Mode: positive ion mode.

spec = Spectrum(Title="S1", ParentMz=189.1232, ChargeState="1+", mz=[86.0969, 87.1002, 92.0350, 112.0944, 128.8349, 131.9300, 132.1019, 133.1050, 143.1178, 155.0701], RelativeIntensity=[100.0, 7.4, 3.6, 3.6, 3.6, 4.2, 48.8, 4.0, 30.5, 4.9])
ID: Ion C8H17N2O3+, likely [M+H]+ of C8H16N2O3; structure open. Confidence 0.96. RT 0.6 min.
Candidates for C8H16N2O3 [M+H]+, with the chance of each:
  Gly-Ile, CCC(C)C(NC(=O)CN)C(=O)O, p=0.15
  Gly-Leu, CC(C)CC(NC(=O)CN)C(=O)O, p=0.12
  something else, p=0.73
Annotated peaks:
  86.0969 C5H12N+
  132.1019 C6H14NO2+ loss of C2H3NO
  143.1178 C7H15N2O+ loss of CH2O2

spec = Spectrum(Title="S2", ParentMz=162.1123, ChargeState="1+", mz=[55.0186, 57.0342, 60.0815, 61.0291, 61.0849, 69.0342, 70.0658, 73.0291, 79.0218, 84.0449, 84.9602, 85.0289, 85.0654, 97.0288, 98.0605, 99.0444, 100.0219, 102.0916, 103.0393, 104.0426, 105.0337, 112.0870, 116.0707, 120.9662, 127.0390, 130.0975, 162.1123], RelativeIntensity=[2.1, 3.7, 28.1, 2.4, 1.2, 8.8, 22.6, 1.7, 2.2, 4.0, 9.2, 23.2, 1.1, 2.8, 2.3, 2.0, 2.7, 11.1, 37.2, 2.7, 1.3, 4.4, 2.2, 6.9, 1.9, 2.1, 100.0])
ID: Ion formula C7H16NO3+; adduct and structure open. Confidence 1.00. RT 0.3 min.
Annotated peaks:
  55.0186 C3H3O+
  57.0342 C3H5O+
  60.0815 C3H10N+
  61.0291 C2H5O2+
  69.0342 C4H5O+ loss of C3H11NO2
  70.0658 C4H8N+ loss of C3H8O3
  73.0291 C3H5O2+ loss of C4H11NO
  84.0449 C4H6NO+ loss of C3H10O2
  85.0289 C4H5O2+ loss of C3H11NO
  98.0605 C5H8NO+ loss of C2H8O2
  99.0444 C5H7O2+ loss of C2H9NO
  102.0916 C5H12NO+ loss of C2H4O2
  103.0393 C4H7O3+ loss of C3H9N
  116.0707 C5H10NO2+ loss of C2H6O
  162.1123 C7H16NO3+ (precursor)

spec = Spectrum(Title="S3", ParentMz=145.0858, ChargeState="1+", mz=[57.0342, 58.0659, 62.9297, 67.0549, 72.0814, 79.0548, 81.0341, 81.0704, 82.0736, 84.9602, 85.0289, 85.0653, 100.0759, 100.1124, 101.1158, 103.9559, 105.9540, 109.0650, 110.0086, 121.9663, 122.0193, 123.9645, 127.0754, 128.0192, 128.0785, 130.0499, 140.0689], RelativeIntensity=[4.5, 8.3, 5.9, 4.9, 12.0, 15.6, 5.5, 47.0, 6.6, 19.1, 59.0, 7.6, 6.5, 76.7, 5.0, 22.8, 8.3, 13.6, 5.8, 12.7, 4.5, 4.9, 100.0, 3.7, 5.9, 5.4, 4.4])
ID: Ion C7H13O3+, likely [M+H]+ of C7H12O3; structure open. Confidence 0.96. RT 0.6 min.
Annotated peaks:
  57.0342 C3H5O+ loss of C4H8O2
  67.0549 C5H7+ loss of C2H6O3
  79.0548 C6H7+ loss of CH6O3
  81.0341 C5H5O+ loss of C2H8O2
  81.0704 C6H9+ loss of CH2O2 + H2O
  85.0289 C4H5O2+ loss of C3H8O
  85.0653 C5H9O+ loss of C2H4O2
  109.0650 C7H9O+ loss of 2 H2O
  127.0754 C7H11O2+ loss of H2O

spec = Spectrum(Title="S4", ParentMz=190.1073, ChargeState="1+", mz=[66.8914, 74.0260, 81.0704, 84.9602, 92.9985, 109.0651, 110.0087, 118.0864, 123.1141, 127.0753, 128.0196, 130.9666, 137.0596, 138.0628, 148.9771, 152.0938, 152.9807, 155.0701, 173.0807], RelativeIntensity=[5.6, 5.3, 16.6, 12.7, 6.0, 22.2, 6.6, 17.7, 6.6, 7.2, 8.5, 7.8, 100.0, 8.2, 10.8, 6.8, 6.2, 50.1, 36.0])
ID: Ion C8H16NO4+, likely [M+NH4]+ of C8H12O4; structure open. Confidence 0.91. RT 1.4 min.
Annotated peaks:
  81.0704 C6H9+
  109.0651 C7H9O+ loss of CH7NO3
  127.0753 C7H11O2+ loss of CH5NO2
  137.0596 C8H9O2+ loss of 2 H2O + NH3
  155.0701 C8H11O3+ loss of H2O + NH3
  173.0807 C8H13O4+ loss of NH3

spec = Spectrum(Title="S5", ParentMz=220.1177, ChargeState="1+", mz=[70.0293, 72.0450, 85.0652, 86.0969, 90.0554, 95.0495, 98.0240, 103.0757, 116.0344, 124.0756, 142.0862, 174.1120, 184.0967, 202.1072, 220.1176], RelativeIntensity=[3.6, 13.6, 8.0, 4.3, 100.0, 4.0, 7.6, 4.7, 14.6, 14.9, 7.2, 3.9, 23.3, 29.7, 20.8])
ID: Level 2: pantothenic acid | C9H17NO5 | [M+H]+ | CC(C)(CO)C(O)C(=O)NCCC(=O)O. RT 0.6 min.
Annotated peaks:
  70.0293 C3H4NO+
  72.0450 C3H6NO+
  85.0652 C5H9O+
  86.0969 C5H12N+
  90.0554 C3H8NO2+
  95.0495 C6H7O+
  98.0240 C4H4NO2+
  103.0757 C5H11O2+
  116.0344 C4H6NO3+
  124.0756 C7H10NO+ loss of C2H8O4
  142.0862 C7H12NO2+ loss of C2H6O3
  174.1120 C8H16NO3+ loss of CH2O2
  184.0967 C9H14NO3+ loss of 2 H2O
  202.1072 C9H16NO4+ loss of H2O
  220.1176 C9H18NO5+ (precursor)

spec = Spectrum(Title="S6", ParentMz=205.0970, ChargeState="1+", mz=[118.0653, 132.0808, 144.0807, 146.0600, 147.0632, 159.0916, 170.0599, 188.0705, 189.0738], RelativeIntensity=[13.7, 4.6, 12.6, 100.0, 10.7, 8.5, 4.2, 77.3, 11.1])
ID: Putatively Tryptophan (C11H12N2O2, [M+H]+): c12ccccc1[nH]cc2CC(N)C(=O)O Could also be O=C(O)CNCc1c[nH]c2ccccc12. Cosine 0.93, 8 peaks. RT 1.0 min.
Annotated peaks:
  118.0653 C8H8N+ loss of C3H5NO2
  132.0808 C9H10N+ loss of C2H3NO2
  144.0807 C10H10N+ loss of CH3NO2
  146.0600 C9H8NO+ loss of C2H5NO
  159.0916 C10H11N2+ loss of CH2O2
  170.0599 C11H8NO+ loss of H2O + NH3
  188.0705 C11H10NO2+ loss of NH3

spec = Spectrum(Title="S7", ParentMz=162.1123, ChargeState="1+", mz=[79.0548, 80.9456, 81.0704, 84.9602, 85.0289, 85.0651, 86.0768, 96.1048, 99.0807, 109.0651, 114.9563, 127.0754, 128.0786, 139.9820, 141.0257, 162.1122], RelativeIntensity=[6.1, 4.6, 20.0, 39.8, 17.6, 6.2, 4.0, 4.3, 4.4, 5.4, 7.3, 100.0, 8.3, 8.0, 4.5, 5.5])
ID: Ion C7H16NO3+, likely [M+NH4]+ of C7H12O3; structure open. Confidence 0.93. RT 0.6 min.
Annotated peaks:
  79.0548 C6H7+ loss of CH9NO3
  81.0704 C6H9+ loss of CH7NO3
  85.0289 C4H5O2+ loss of C3H11NO
  85.0651 C5H9O+ loss of C2H7NO2
  99.0807 C6H11O+ loss of CH5NO2
  109.0651 C7H9O+ loss of 2 H2O + NH3
  127.0754 C7H11O2+ loss of H2O + NH3
  162.1122 C7H16NO3+ (precursor)

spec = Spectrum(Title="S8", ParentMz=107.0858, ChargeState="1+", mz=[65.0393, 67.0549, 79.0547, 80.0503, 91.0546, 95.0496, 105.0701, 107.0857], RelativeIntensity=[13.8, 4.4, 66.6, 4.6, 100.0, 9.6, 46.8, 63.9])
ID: Ion formula C8H11+; adduct and structure open. Confidence 1.00. RT 0.9 min.
Candidates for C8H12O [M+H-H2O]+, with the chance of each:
  2,5-dimethylcyclohexa-2,4-dien-1-ol, CC1=CC=C(C)C(O)C1, p=0.07
  1,5-dimethylcyclohexa-2,4-dien-1-ol, CC1=CC=CC(C)(O)C1, p=0.06
  1,4-dimethylcyclohexa-2,4-dien-1-ol, CC1=CCC(C)(O)C=C1, p=0.05
  something else, p=0.82
Annotated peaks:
  65.0393 C5H5+ loss of C3H6
  67.0549 C5H7+ loss of C3H4
  79.0547 C6H7+ loss of C2H4
  91.0546 C7H7+ loss of CH4
  107.0857 C8H11+ (precursor)

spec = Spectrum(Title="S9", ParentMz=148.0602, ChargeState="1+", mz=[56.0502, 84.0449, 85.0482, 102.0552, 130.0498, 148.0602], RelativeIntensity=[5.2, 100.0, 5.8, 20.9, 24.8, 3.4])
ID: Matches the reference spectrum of glutamic acid. Formula C5H9NO4, ion [M+H]+, structure NC(CCC(=O)O)C(=O)O. Stereochemistry is not determined. RT 0.3 min.
Annotated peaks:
  56.0502 C3H6N+ loss of C2H4O4
  84.0449 C4H6NO+ loss of CH2O2 + H2O
  102.0552 C4H8NO2+ loss of CH2O2
  130.0498 C5H8NO3+ loss of H2O
  148.0602 C5H10NO4+ (precursor)

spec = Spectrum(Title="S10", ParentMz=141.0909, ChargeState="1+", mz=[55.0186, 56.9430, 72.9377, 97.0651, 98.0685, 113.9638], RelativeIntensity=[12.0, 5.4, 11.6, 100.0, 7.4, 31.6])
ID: Ion formula C8H13O2+; adduct and structure open. Confidence 1.00. RT 0.7 min.
Candidates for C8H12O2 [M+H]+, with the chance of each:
  ethenyl hex-2-enoate, C=COC(=O)C=CCCC, p=0.23
  6-ethenoxyhex-1-en-3-one, C=COCCCC(=O)C=C, p=0.07
  CCCC=CC(=O)CC=O (in silico), p=0.05
  5-oxooct-6-enal, CC=CC(=O)CCCC=O, p=0.04
  ethenyl 4-methylpent-2-enoate, C=COC(=O)C=CC(C)C, p=0.04
  something else, p=0.57
Annotated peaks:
  55.0186 C3H3O+ loss of C5H10O
  97.0651 C6H9O+ loss of C2H4O

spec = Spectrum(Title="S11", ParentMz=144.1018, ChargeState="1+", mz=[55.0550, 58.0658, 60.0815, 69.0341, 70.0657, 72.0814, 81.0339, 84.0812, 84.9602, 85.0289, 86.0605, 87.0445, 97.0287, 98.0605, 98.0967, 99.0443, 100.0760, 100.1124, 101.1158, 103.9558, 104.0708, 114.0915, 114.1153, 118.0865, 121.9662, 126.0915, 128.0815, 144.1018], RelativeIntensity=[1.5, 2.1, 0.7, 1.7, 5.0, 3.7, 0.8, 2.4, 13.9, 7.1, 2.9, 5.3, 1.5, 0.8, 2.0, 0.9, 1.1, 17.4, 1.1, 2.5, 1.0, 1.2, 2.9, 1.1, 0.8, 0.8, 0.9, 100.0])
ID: Ion formula C7H14NO2+; adduct and structure open. Confidence 0.93. RT 0.3 min.
Annotated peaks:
  55.0550 C4H7+ loss of C3H7NO2
  58.0658 C3H8N+ loss of C4H6O2
  69.0341 C4H5O+ loss of C3H9NO
  70.0657 C4H8N+ loss of C3H6O2
  72.0814 C4H10N+ loss of C3H4O2
  81.0339 C5H5O+ loss of C2H9NO
  84.0812 C5H10N+ loss of C2H4O2
  85.0289 C4H5O2+ loss of C3H9N
  86.0605 C4H8NO+ loss of C3H6O
  87.0445 C4H7O2+ loss of C3H7N
  98.0605 C5H8NO+ loss of C2H6O
  98.0967 C6H12N+ loss of CH2O2
  99.0443 C5H7O2+ loss of C2H7N
  100.0760 C5H10NO+ loss of C2H4O
  100.1124 C6H14N+ loss of CO2
  104.0708 C4H10NO2+ loss of C3H4
  114.0915 C6H12NO+ loss of CH2O
  118.0865 C5H12NO2+ loss of C2H2
  126.0915 C7H12NO+ loss of H2O
  144.1018 C7H14NO2+ (precursor)

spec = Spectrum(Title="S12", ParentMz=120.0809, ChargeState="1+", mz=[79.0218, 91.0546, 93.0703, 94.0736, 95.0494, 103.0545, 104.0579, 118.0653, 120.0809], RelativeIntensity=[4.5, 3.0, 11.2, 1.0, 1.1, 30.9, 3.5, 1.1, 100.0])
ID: Ion formula C8H10N+; adduct and structure open. Confidence 1.00. RT 0.5 min.
Annotated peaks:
  91.0546 C7H7+ loss of CH3N
  93.0703 C7H9+ loss of HCN
  103.0545 C8H7+ loss of NH3
  120.0809 C8H10N+ (precursor)

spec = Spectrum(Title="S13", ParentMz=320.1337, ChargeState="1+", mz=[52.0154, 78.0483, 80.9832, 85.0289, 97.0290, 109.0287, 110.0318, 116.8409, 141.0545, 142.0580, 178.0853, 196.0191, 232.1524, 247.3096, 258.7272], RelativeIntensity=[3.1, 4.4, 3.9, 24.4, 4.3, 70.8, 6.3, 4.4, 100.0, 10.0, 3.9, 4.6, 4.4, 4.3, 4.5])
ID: Ion C13H22NO8+, likely [M+NH4]+ of C13H18O8; structure open. Confidence 0.96. RT 0.5 min.
Candidates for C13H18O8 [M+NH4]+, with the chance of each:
  Methoxybenzenediol + O-Hex, COc1cc(O)ccc1OC1OC(CO)C(O)C(O)C1O, p=0.26
  COc1cc(O)cc(OC2OC(CO)C(O)C(O)C2O)c1, p=0.13
  Tachioside, COc1cc(OC2OC(CO)C(O)C(O)C2O)ccc1O, p=0.12
  COc1ccc(O)c(OC2OC(CO)C(O)C(O)C2O)c1, p=0.07
  COc1c(O)cccc1OC1OC(CO)C(O)C(O)C1O, p=0.06
  something else, p=0.36
Annotated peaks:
  85.0289 C4H5O2+
  97.0290 C5H5O2+
  109.0287 C6H5O2+
  141.0545 C7H9O3+

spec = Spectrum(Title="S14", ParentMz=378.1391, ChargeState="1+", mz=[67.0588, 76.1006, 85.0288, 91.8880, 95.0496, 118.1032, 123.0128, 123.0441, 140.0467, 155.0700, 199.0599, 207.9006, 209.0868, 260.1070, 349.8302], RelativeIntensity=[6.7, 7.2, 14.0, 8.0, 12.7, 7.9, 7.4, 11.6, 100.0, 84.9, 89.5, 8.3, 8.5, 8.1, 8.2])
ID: Glucosyringic acid, COc1cc(C(=O)O)cc(OC)c1OC1OC(CO)C(O)C(O)C1O or a close isomer (C15H20O10, [M+NH4]+). Confidence 0.90. RT 1.0 min.
Candidates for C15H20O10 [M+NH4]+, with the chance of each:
  Glucosyringic acid, COc1cc(C(=O)O)cc(OC)c1OC1OC(CO)C(O)C(O)C1O, p=0.39
  Benzoic acid + 1O, 2MeO, O-Hex, COc1cc(C(=O)OC2OC(CO)C(O)C(O)C2O)cc(OC)c1O, p=0.12
  something else, p=0.49
Annotated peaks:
  85.0288 C4H5O2+
  95.0496 C6H7O+
  123.0441 C7H7O2+
  140.0467 C7H8O3+•
  155.0700 C8H11O3+
  199.0599 C9H11O5+

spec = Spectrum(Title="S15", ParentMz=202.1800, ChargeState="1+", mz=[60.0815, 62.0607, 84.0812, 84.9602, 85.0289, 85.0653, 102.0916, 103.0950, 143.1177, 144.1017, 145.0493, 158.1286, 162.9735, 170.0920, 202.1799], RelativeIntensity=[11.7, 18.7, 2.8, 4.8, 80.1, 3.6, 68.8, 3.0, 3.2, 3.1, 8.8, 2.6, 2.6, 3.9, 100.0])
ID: Ion formula C11H24NO2+; adduct and structure open. Confidence 0.92. RT 0.3 min.
Annotated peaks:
  60.0815 C3H10N+
  62.0607 C2H8NO+
  85.0289 C4H5O2+
  85.0653 C5H9O+
  102.0916 C5H12NO+
  202.1799 C11H24NO2+ (precursor)

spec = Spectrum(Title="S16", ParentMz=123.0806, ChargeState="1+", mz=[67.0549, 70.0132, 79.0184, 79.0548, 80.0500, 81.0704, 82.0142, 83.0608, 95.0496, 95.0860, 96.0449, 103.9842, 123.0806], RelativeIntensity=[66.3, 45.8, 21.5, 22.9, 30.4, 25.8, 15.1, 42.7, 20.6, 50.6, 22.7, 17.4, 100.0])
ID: Ion C8H11O+, likely [M+H]+ of C8H10O; structure open. Confidence 0.95. RT 1.4 min.
Annotated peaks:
  67.0549 C5H7+ loss of C3H4O
  79.0184 C5H3O+ loss of C3H8
  79.0548 C6H7+ loss of C2H4O
  81.0704 C6H9+ loss of C2H2O
  95.0496 C6H7O+ loss of C2H4
  95.0860 C7H11+ loss of CO
  123.0806 C8H11O+ (precursor)

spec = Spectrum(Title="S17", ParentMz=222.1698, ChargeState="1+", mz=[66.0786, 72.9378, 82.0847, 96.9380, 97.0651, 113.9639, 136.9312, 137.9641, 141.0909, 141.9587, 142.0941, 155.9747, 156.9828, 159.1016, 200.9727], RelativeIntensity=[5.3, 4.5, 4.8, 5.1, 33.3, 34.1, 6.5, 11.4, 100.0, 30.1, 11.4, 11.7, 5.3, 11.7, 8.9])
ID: Ion C10H24NO4+, likely [M+NH4]+ of C10H20O4; structure open. Confidence 0.93. RT 0.7 min.
Annotated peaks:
  97.0651 C6H9O+
  141.0909 C8H13O2+ loss of C2H11NO2
  159.1016 C8H15O3+ loss of C2H9NO

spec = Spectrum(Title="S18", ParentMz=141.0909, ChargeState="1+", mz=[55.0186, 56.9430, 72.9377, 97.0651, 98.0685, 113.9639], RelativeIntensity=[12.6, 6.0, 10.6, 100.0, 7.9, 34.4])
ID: Ion formula C8H13O2+; adduct and structure open. Confidence 1.00. RT 1.1 min.
Candidates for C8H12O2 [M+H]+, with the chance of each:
  ethenyl hex-2-enoate, C=COC(=O)C=CCCC, p=0.23
  6-ethenoxyhex-1-en-3-one, C=COCCCC(=O)C=C, p=0.07
  CCCC=CC(=O)CC=O (in silico), p=0.05
  5-oxooct-6-enal, CC=CC(=O)CCCC=O, p=0.04
  ethenyl 4-methylpent-2-enoate, C=COC(=O)C=CC(C)C, p=0.04
  something else, p=0.57
Annotated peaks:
  55.0186 C3H3O+ loss of C5H10O
  97.0651 C6H9O+ loss of C2H4O

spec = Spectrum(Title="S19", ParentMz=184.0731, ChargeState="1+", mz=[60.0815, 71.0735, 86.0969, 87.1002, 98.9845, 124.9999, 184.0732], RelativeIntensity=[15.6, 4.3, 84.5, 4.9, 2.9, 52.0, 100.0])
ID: [M]+ of Phosphocholine (C5H15NO4P); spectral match. P(=O)(O)(O)OCC[N+](C)(C)C. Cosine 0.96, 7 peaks. RT 0.3 min.
Annotated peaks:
  60.0815 C3H10N+ protonated trimethylamine
  86.0969 C5H12N+ loss of H3PO4
  98.9845 H4O4P+ loss of C5H11N
  124.9999 C2H6O4P+ loss of C3H9N
  184.0732 C5H15NO4P+ (precursor)

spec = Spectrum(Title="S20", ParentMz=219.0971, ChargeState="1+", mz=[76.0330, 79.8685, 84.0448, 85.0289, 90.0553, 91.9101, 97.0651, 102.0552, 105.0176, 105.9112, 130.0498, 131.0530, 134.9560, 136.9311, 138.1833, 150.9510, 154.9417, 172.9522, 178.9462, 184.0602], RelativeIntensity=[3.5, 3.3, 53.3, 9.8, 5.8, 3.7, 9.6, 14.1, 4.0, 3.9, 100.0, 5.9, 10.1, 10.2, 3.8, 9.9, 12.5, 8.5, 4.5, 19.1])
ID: Ion C8H15N2O5+, likely [M+H]+ of C8H14N2O5; structure open. Confidence 0.91. RT 0.3 min.
Candidates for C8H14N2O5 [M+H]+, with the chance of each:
  N-lactoylglutamine, CC(O)C(=O)NC(CCC(N)=O)C(=O)O, p=0.49
  something else, p=0.51
Annotated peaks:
  84.0448 C4H6NO+
  85.0289 C4H5O2+
  90.0553 C3H8NO2+
  97.0651 C6H9O+
  102.0552 C4H8NO2+
  130.0498 C5H8NO3+ loss of C3H7NO2
  184.0602 C8H10NO4+ loss of H2O + NH3

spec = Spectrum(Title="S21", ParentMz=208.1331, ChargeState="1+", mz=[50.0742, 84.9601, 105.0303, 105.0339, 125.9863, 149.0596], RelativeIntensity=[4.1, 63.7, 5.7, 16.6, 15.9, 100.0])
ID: Ion formula C12H18NO2+; adduct and structure open. Confidence 1.00. RT 1.6 min.
Candidates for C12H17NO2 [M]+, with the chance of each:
  Phenylalanine betaine, C[N+](C)(C)C(Cc1ccccc1)C(=O)[O-], p=0.12
  something else, p=0.88
Annotated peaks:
  105.0339 C7H5O+
  149.0596 C9H9O2+ loss of C3H9N

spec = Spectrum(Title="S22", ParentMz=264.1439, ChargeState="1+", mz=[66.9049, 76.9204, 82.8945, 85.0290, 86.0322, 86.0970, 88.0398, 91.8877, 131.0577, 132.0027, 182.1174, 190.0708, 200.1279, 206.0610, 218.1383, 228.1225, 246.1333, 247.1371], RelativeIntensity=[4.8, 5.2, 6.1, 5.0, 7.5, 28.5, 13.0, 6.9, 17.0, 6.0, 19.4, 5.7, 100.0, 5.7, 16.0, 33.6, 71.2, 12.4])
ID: Ion C11H22NO6+, likely [M+H]+ of C11H21NO6; structure open. Class: Carboxylic acids and derivatives. Confidence 0.96. RT 0.4 min.
Candidates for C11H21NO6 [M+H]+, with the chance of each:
  CC(C)CC(NCC(=O)C(O)C(O)CO)C(=O)O, p=0.19
  CC(C)CC(NCC1(O)OCC(O)C1O)C(=O)O (in silico), p=0.11
  CCC(C)C(NCC(=O)C(O)C(O)CO)C(=O)O, p=0.04
  something else, p=0.66
Annotated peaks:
  85.0290 C4H5O2+
  86.0970 C5H12N+
  88.0398 C3H6NO2+
  182.1174 C10H16NO2+ loss of CH6O4
  190.0708 C7H12NO5+ loss of C4H10O
  200.1279 C10H18NO3+ loss of CH2O2 + H2O
  218.1383 C10H20NO4+ loss of CH2O2
  228.1225 C11H18NO4+ loss of 2 H2O
  246.1333 C11H20NO5+ loss of H2O

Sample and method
Sample origin: Homo sapiens
Mass spectrometer: Q Exactive
Study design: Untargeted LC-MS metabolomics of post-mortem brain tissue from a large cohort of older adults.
Material: brain tissue
Dataset: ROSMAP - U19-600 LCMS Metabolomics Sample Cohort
Keywords: brain
Repository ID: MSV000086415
